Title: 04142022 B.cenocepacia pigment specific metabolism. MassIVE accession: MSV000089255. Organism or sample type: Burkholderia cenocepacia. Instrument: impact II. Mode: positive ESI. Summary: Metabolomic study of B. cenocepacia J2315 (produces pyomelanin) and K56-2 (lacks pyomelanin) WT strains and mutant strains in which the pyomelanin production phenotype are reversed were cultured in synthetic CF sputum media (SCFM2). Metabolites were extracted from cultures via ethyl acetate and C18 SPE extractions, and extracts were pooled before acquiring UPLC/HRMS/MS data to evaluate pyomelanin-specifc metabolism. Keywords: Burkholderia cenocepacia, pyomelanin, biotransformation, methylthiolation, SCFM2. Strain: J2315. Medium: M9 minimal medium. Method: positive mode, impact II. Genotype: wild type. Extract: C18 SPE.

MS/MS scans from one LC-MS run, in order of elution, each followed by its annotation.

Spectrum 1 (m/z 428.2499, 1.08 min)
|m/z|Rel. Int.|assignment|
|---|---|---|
|70.0653|22|C4H8N+|
|86.0968|12|C5H12N+|
|130.0497|9|C5H8NO3+|
|147.0766|25|C5H11N2O3+|
|157.1337|5|C8H17N2O+|
|244.1292|100|C10H18N3O4+ loss of C9H16N2O2|
|245.1322|10||
|428.2506|8|precursor|
Interpretation: Ion C19H34N5O6+, likely [M+H]+ of C19H33N5O6; structure open. Likely class: Polypeptides. Confidence 0.99.
Ranked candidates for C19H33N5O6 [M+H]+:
CCC(C)C(NC(=O)C(C)N)C(=O)N1CCCC1C(=O)NC(CCC(N)=O)C(=O)O (in silico), p=0.10
CC(C)CC(NC(=O)C(C)N)C(=O)N1CCCC1C(=O)NC(CCC(N)=O)C(=O)O (in silico), p=0.07
not listed, p=0.83

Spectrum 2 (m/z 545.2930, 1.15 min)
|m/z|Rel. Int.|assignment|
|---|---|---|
|70.0650|32|C4H8N+|
|74.0600|15|C3H8NO+|
|119.0816|36|C4H11N2O2+|
|169.0602|4|C7H9N2O3+|
|171.1122|6|C8H15N2O2+|
|195.0749|14||
|202.1184|5|C8H16N3O3+|
|213.0851|9||
|215.1388|100|C10H19N2O3+|
|216.1420|10||
|230.1141|36|C9H16N3O4+|
|231.1164|6||
|316.1864|27|C14H26N3O5+|
|331.1610|36|C13H23N4O6+|
|332.1651|6||
|527.2816|18|C23H39N6O8+ loss of H2O|
|545.2925|36|precursor|
Interpretation: Ion C23H41N6O9+, likely [M+H]+ of C23H40N6O9; structure open. Likely class: Carboxylic acids and derivatives. Confidence 0.95.
Ranked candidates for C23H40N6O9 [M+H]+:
CC(C)C(NC(=O)C1CCCN1C(=O)C(NC(=O)C(CCC(N)=O)NC(=O)C(N)C(C)O)C(C)O)C(=O)O (in silico), p=0.22
not listed, p=0.78

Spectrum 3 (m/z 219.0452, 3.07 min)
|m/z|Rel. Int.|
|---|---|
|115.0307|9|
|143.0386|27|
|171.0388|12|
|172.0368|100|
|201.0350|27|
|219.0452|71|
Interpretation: No confident match or formula.

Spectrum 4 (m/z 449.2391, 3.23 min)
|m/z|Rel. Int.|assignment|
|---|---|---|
|70.0649|55|C4H8N+|
|72.0807|10|C4H10N+|
|86.0966|5|C5H12N+|
|143.1180|9|C7H15N2O+|
|279.1337|100|C14H19N2O4+ loss of C8H14N2O2|
|280.1380|17||
Interpretation: Ion C22H33N4O6+, likely [M+H]+ of C22H32N4O6; structure open. Likely class: Polypeptides. Confidence 1.00.

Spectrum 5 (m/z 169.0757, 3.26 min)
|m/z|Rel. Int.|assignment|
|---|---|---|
|115.0305|3||
|115.0542|14|C9H7+ loss of C2H2N2|
|142.0647|5|C10H8N+ loss of HCN|
|169.0760|100|precursor|
Interpretation: Ion C11H9N2+, likely [M+H]+ of C11H8N2; structure open. Confidence 0.97.
Ranked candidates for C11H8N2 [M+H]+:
Norharman, c1ccc2c(c1)[nH]c1cnccc12, p=0.13
5-Carboline, c1ccc2c(c1)[nH]c1ccncc12, p=0.04
Carboline, c1ccc2c(c1)[nH]c1ncccc12, p=0.04
not listed, p=0.79

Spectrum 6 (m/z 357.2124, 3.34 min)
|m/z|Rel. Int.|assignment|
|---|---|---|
|70.0652|60|C4H8N+|
|84.0442|63|C4H6NO+|
|84.0807|36|C5H10N+|
|86.0601|20|C4H8NO+|
|86.0963|74|C5H12N+|
|88.0760|16|C4H10NO+|
|97.1011|14|C7H13+|
|102.0547|21|C4H8NO2+|
|105.1024|12|C4H13N2O+|
|115.0862|41|C5H11N2O+|
|125.0963|13|C8H13O+|
|129.1021|100|C6H13N2O+|
|130.0498|23|C5H8NO3+|
|131.0812|20|C5H11N2O2+|
|148.0603|76|C5H10NO4+|
|226.1187|35|C10H16N3O3+ loss of C6H13NO2|
|227.1441|12||
|228.1708|16|C11H22N3O2+ loss of C5H7NO3|
|261.1436|15|C11H21N2O5+ loss of C5H8N2|
|339.2021|11|C16H27N4O4+ loss of H2O|
|346.6949|12||
|355.7008|20||
Interpretation: Ion C16H29N4O5+, likely [M+H]+ of C16H28N4O5; structure open. Confidence 0.95.

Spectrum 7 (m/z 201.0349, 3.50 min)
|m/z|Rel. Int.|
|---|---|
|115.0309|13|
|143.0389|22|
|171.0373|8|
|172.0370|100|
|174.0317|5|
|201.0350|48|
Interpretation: No annotation.

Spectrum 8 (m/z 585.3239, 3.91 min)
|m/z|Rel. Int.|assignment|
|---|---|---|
|70.0652|26|C4H8N+|
|86.0965|26|C5H12N+|
|131.1180|18|C6H15N2O+|
|197.1285|4|C10H17N2O2+|
|199.1076|31|C9H15N2O3+|
|208.0980|5|C11H14NO3+|
|225.1234|4|C11H17N2O3+|
|226.1185|11|C10H16N3O3+|
|227.1028|24|C10H15N2O4+|
|229.1188|18||
|242.1497|9|C11H20N3O3+|
|247.1292|5||
|314.1720|4|C14H24N3O5+|
|344.1817|100|C15H26N3O6+|
|345.1851|17||
|585.3225|47|precursor|
Interpretation: Ion C26H45N6O9+, likely [M+H]+ of C26H44N6O9; structure open. Likely class: Carboxylic acids and derivatives. Confidence 0.95.
Ranked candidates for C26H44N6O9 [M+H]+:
CC(C)CC(N)C(=O)NC(CCC(N)=O)C(=O)N1CCCC1C(=O)NC(CCC(=O)O)C(=O)NC(C(=O)O)C(C)C (in silico), p=0.10
not listed, p=0.90

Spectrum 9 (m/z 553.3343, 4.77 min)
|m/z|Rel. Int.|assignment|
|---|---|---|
|70.0651|39|C4H8N+|
|86.0966|14|C5H12N+|
|87.0553|4|C3H7N2O+|
|126.0551|5|C6H8NO2+|
|167.0815|5|C8H11N2O2+|
|183.1488|9|C10H19N2O+|
|184.1080|6|C8H14N3O2+|
|195.0770|5|C9H11N2O3+|
|200.1393|18|C9H18N3O2+|
|211.1438|6|C11H19N2O2+|
|212.1032|19|C9H14N3O3+|
|229.1545|100|C11H21N2O3+|
|230.1581|11||
|245.1128|9|C10H17N2O5+|
|309.1451|9|C15H21N2O5+|
|325.1864|10|C15H25N4O4+|
|326.1742|4||
|326.2072|97|C16H28N3O4+|
|327.2102|14||
|553.3335|78|precursor|
Interpretation: Ion C26H45N6O7+, likely [M+H]+ of C26H44N6O7; structure open. Likely class: Polypeptides. Confidence 0.99.

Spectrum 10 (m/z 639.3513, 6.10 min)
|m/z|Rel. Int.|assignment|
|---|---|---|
|70.0653|13|C4H8N+|
|84.0813|6|C5H10N+|
|132.0809|58|C9H10N+|
|133.0851|7||
|167.0816|11|C8H11N2O2+|
|201.1388|100|C13H17N2+|
|202.1411|15||
|229.1334|42|C14H17N2O+|
|230.1374|7||
|257.1292|43|C15H17N2O2+|
|258.1316|7||
|298.1770|6|C14H24N3O4+|
|395.2306|6|C19H31N4O5+|
|639.3481|91|precursor|
Interpretation: Ion C33H47N6O7+, likely [M+H]+ of C33H46N6O7; structure open. Confidence 0.95.

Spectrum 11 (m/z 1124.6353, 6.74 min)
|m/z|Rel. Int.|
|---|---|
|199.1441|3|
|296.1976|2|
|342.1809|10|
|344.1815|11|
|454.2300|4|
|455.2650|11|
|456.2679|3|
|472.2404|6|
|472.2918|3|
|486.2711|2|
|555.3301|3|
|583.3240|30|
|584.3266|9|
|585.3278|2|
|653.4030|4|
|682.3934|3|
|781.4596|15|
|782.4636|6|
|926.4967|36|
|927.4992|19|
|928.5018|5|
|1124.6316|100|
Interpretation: No confident match or formula.

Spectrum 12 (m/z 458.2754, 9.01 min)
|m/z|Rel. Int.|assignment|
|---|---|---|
|72.0446|12|C3H6NO+|
|81.0696|17|C6H9+|
|90.0549|100|C3H8NO2+|
|91.0538|18|C7H7+|
|93.0698|15|C7H9+|
|95.0854|22|C7H11+|
|105.0701|10|C8H9+|
|107.0852|18|C8H11+|
|109.1009|9|C8H13+|
|121.1011|34|C9H13+|
|133.1006|8|C10H13+|
|135.1169|21|C10H15+|
|147.1163|12|C11H15+|
|263.2003|39|C17H27O2+ loss of C6H13NO6|
|279.2307|10||
|305.2101|10|C19H29O3+ loss of C4H11NO5|
|350.2681|15|C21H36NO3+ loss of C2H4O5|
|368.2791|41|C21H38NO4+ loss of C2H2O4|
|369.2818|11||
|412.2687|19|C22H38NO6+ loss of CH2O2|
|440.2629|15|C23H38NO7+ loss of H2O|
|458.2738|93|precursor|
Interpretation: Ion C23H40NO8+, likely [M+H]+ of C23H39NO8; structure open. Confidence 0.85.

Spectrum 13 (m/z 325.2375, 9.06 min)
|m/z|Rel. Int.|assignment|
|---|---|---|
|79.0546|6|C6H7+|
|81.0701|7|C6H9+|
|93.0700|8|C7H9+|
|95.0860|10|C7H11+|
|99.0803|7|C6H11O+|
|105.0705|6|C8H9+|
|107.0853|7|C8H11+|
|109.0647|19|C7H9O+|
|121.0641|5|C8H9O+|
|121.1014|5|C9H13+|
|135.0812|4|C9H11O+ loss of C10H22O3|
|139.1113|5|C9H15O+ loss of C10H18O3|
|165.1274|24|C11H17O+ loss of C8H16O3|
|177.1274|5|C12H17O+ loss of C7H16O3|
|181.1578|6||
|261.2214|12|C18H29O+ loss of CH2O2 + H2O|
|279.2317|4|C18H31O2+ loss of CH2O2|
|289.2158|60|C19H29O2+ loss of 2 H2O|
|290.2190|11||
|307.2264|100|C19H31O3+ loss of H2O|
|308.2296|19||
|323.1479|11||
Interpretation: Ion C19H33O4+, likely [M+H]+ of C19H32O4; structure open. Confidence 0.94.

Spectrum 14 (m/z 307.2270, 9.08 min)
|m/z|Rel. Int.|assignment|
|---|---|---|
|79.0546|10|C6H7+|
|81.0702|13|C6H9+|
|91.0545|9|C7H7+|
|93.0703|20|C7H9+|
|95.0859|16|C7H11+|
|105.0701|19|C8H9+|
|107.0860|19|C8H11+|
|109.0650|41|C7H9O+ loss of C12H22O2|
|119.0853|15|C9H11+ loss of C10H20O3|
|121.0651|14|C8H9O+ loss of C11H22O2|
|121.1011|6|C9H13+ loss of C10H18O3|
|123.0807|8|C8H11O+ loss of C11H20O2|
|131.0855|6|C10H11+ loss of C9H20O3|
|133.1014|7|C10H13+ loss of C9H18O3|
|135.0808|9|C9H11O+ loss of C10H20O2|
|145.1006|6|C11H13+ loss of C8H18O3|
|165.1272|28|C11H17O+ loss of C8H14O2|
|177.1276|7|C12H17O+ loss of C7H14O2|
|261.2221|10|C18H29O+ loss of CH2O2|
|289.2157|100|C19H29O2+ loss of H2O|
|290.2198|20||
|307.2262|71|precursor|
Interpretation: The ion is C19H31O3+. Confidence 1.00. Co-elutes with 13, which gives this ion as a fragment: possibly formed in the source.

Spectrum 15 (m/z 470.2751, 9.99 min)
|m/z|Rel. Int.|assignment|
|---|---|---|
|70.0288|100|C3H4NO+|
|79.0542|7|C6H7+|
|81.0699|16|C6H9+|
|84.0445|10|C4H6NO+|
|88.0395|12|C3H6NO2+|
|93.0703|11|C7H9+|
|95.0860|26|C7H11+|
|105.0698|7|C8H9+|
|107.0851|10|C8H11+|
|109.1012|16|C8H13+|
|121.1015|10|C9H13+|
|135.1167|8|C10H15+|
|145.1015|7|C11H13+|
|330.2426|13|C21H32NO2+ loss of C3H8O6|
|337.2378|12|C20H33O4+ loss of C4H7NO4|
|348.2536|36|C21H34NO3+ loss of C3H6O5|
|349.2550|8||
|362.2681|15|C22H36NO3+ loss of C2H4O5|
|380.2795|12|C22H38NO4+ loss of C2H2O4|
|388.2476|31|C23H34NO4+ loss of CH6O4|
|389.2496|7||
|406.2585|11|C23H36NO5+ loss of CH2O2 + H2O|
Interpretation: Best ion formula, uncertain: C24H40NO8+. Confidence 0.80.

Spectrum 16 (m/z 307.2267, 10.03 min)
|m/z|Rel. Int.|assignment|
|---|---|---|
|79.0543|6|C6H7+|
|81.0698|7|C6H9+|
|91.0537|4|C7H7+|
|93.0698|13|C7H9+|
|95.0857|6|C7H11+|
|105.0697|10|C8H9+|
|107.0854|14|C8H11+|
|109.0649|7|C7H9O+ loss of C12H22O2|
|119.0850|8|C9H11+ loss of C10H20O3|
|121.0649|24|C8H9O+ loss of C11H22O2|
|131.0849|5|C10H11+ loss of C9H20O3|
|133.1006|4|C10H13+ loss of C9H18O3|
|135.0805|12|C9H11O+ loss of C10H20O2|
|145.1009|5|C11H13+ loss of C8H18O3|
|159.1169|4|C12H15+ loss of C7H16O3|
|163.1112|8|C11H15O+ loss of C8H16O2|
|165.1270|5|C11H17O+ loss of C8H14O2|
|177.1276|18|C12H17O+ loss of C7H14O2|
|261.2215|15|C18H29O+ loss of CH2O2|
|289.2160|100|C19H29O2+ loss of H2O|
|290.2189|18||
Interpretation: The ion is C19H31O3+. Confidence 1.00.

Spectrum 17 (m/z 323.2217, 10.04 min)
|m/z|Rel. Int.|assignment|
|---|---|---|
|81.0696|6|C6H9+|
|95.0859|6|C7H11+|
|107.0854|5|C8H11+|
|121.0636|5||
|123.0438|11|C7H7O2+|
|137.0594|8|C8H9O2+ loss of C11H22O2|
|277.2157|7|C18H29O2+ loss of CH2O2|
|289.2175|5||
|295.2260|9|C18H31O3+ loss of CO|
|305.2104|35|C19H29O3+ loss of H2O|
|306.2152|9||
|323.2212|100|precursor|
Interpretation: The ion is C19H31O4+. Confidence 0.97.
Ranked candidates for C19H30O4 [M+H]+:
CC1OC(=O)C(=CCCCCCCCCCC=CC2CO2)C1O (in silico), p=0.09
CCCCCCCCCCCC1=CC(=O)C(OC)=C(CO)C1=O, p=0.06
not listed, p=0.85

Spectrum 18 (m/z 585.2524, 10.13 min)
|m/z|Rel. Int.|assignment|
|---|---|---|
|101.0598|5|C5H9O2+|
|119.0852|13|C9H11+|
|174.1309|14||
|195.0634|18|C8H12NaO4+|
|213.0726|14|C8H14NaO5+|
|223.0947|14|C10H16NaO4+|
|281.0990|21|C12H18NaO6+|
|299.1102|15|C12H20NaO7+|
|309.1293|24|C23H17O+|
|310.1341|5||
|367.1363|6|C16H24NaO8+|
|385.1459|10|C16H26NaO9+|
|395.1684|13|C18H28NaO8+ loss of C8H14O5|
|585.2496|100|precursor|
Interpretation: Ion C26H42NaO13+, likely [M+Na]+ of C26H42O13; structure open. Likely class: Carboxylic acids and derivatives. Confidence 0.97.
Ranked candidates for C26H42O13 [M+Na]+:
CCOC(=O)CC(C)OC(=O)CC(C)OC(=O)CC(C)OC(=O)CC(C)OC(=O)CC(C)OC(=O)CC(C)O (in silico), p=0.15
not listed, p=0.85

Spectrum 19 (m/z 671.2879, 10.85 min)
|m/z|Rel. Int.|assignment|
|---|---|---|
|195.0631|19|C8H12NaO4+|
|213.0733|9|C8H14NaO5+|
|223.0943|14|C10H16NaO4+|
|281.0993|33|C12H18NaO6+|
|282.1008|5||
|299.1099|13|C12H20NaO7+|
|309.1294|29|C23H17O+|
|367.1366|12|C16H24NaO8+|
|385.1459|12|C16H26NaO9+|
|395.1657|18||
|471.1838|7|C20H32NaO11+|
|481.2036|9|C22H34NaO10+ loss of C8H14O5|
|671.2858|100|precursor|
Interpretation: Ion C30H48NaO15+, likely [M+Na]+ of C30H48O15; structure open. Likely class: Carboxylic acids and derivatives. Confidence 0.97.

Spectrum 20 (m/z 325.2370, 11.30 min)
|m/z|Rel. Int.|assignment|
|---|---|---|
|71.0855|7|C5H11+|
|81.0693|16|C6H9+|
|91.0544|56|C7H7+|
|93.0695|10|C7H9+|
|95.0854|17|C7H11+|
|99.0806|17|C6H11O+|
|105.0697|7|C8H9+|
|107.0483|7|C7H7O+|
|107.0854|12|C8H11+|
|109.0646|27|C7H9O+|
|109.1016|7|C8H13+|
|121.0644|8|C8H9O+|
|139.1120|6|C9H15O+ loss of C10H18O3|
|165.1275|74|C11H17O+ loss of C8H16O3|
|166.1312|7||
|171.0116|8||
|181.1588|8|C12H21O+ loss of C7H12O3|
|261.2217|15|C18H29O+ loss of CH2O2 + H2O|
|289.2162|35|C19H29O2+ loss of 2 H2O|
|290.2177|8||
|307.2266|100|C19H31O3+ loss of H2O|
|308.2294|21||
Interpretation: Ion C19H33O4+, likely [M+H]+ of C19H32O4; structure open. Confidence 0.92.

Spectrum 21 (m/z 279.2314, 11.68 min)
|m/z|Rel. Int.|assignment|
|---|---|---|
|67.0542|34|C5H7+|
|79.0544|18|C6H7+|
|81.0697|100|C6H9+ loss of C12H22O2|
|82.0737|5||
|91.0541|6|C7H7+ loss of C11H24O2|
|93.0695|15|C7H9+ loss of C11H22O2|
|95.0855|90|C7H11+ loss of C11H20O2|
|96.0891|10||
|107.0851|13|C8H11+ loss of C10H20O2|
|109.1006|32|C8H13+ loss of C10H18O2|
|119.0850|6|C9H11+ loss of C9H20O2|
|121.1013|10|C9H13+ loss of C9H18O2|
|123.1167|20|C9H15+ loss of C9H16O2|
|131.0857|8|C10H11+ loss of C8H20O2|
|135.1165|7|C10H15+ loss of C8H16O2|
|137.1320|16|C10H17+ loss of C8H14O2|
|149.0235|12||
|149.1328|6|C11H17+ loss of C7H14O2|
|151.1479|8|C11H19+ loss of C7H12O2|
|173.1331|6||
|209.1535|8|C13H21O2+ loss of C5H10|
|279.2315|74|precursor|
Interpretation: [M+H]+ of FA 18:3, C18H30O2; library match, given at the level the spectrum supports. Belongs to fatty acid.

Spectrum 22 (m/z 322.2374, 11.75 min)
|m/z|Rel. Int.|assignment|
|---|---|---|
|85.0653|5|C5H9O+|
|94.0648|11|C6H8N+|
|95.0489|5|C6H7O+|
|137.0595|10|C8H9O2+ loss of C11H23NO|
|167.9935|16||
|178.1217|4||
|179.1082|6||
|220.1690|62|C14H22NO+ loss of C5H10O2|
|221.1539|100|C14H21O2+ loss of C5H11NO|
|222.1563|11||
|304.2282|6|C19H30NO2+ loss of H2O|
|305.2137|5||
|322.2373|25|precursor|
Interpretation: The ion is C19H32NO3+. Confidence 0.98.

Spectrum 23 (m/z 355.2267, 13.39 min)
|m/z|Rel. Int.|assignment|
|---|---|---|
|119.0852|9|C9H11+|
|121.0648|21|C8H9O+|
|135.0436|5|C8H7O2+|
|137.0961|12|C9H13O+|
|149.1326|4|C11H17+|
|161.0969|5|C11H13O+ loss of C12H18O2|
|175.0750|22|C11H11O2+ loss of C12H20O|
|177.1273|89|C12H17O+ loss of C11H14O2|
|178.1307|9||
|191.1063|100|C12H15O2+ loss of C11H16O|
|192.1095|13||
|299.1647|13|C19H23O3+ loss of C4H8|
|355.2265|29|precursor|
Interpretation: Ion C23H31O3+, likely [M+H]+ of C23H30O3; structure open. Likely class: Benzene and substituted derivatives. Confidence 0.97.
Ranked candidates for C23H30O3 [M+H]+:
Cc1cc(C(C)(C)C)cc(Cc2cc(C(C)(C)C)cc(C=O)c2O)c1O, p=0.14
not listed, p=0.86

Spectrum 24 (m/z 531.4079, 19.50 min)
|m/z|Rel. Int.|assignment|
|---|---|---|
|71.0855|8|C5H11+|
|73.0281|14|C3H5O2+|
|77.0056|6|C2H5OS+|
|85.1011|12|C6H13+|
|97.1011|5|C7H13+|
|105.0004|100|C3H5O2S+|
|111.1168|4|C8H15+|
|123.0110|10|C3H7O3S+|
|169.1948|4|C12H25+|
|273.1880|11|C15H29O2S+|
|291.1983|9|C15H31O3S+|
|345.2087|14|C18H33O4S+ loss of C12H26O|
|531.4062|34|precursor|
Interpretation: Ion C30H59O5S+, likely [M+H]+ of C30H58O5S; structure open. Likely class: Carboxylic acids and derivatives. Confidence 1.00.
Ranked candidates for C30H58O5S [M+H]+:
Didodecyl 3,3'-sulphinylbispropionate, CCCCCCCCCCCCOC(=O)CC[S+]([O-])CCC(=O)OCCCCCCCCCCCC, p=0.44
CCCCCCCCCCCCOC(=O)CCSCCC(=O)OCCCCCCC(O)CCCCC, p=0.04
CCCCCCCCCCCCOC(=O)CCSCC(O)C(=O)OCCCCCCCCCCCC, p=0.03
CCCCCCCCCCCCOC(=O)CCSCCC(=O)OCCCCCCCCCCCCO (in silico), p=0.03
not listed, p=0.46
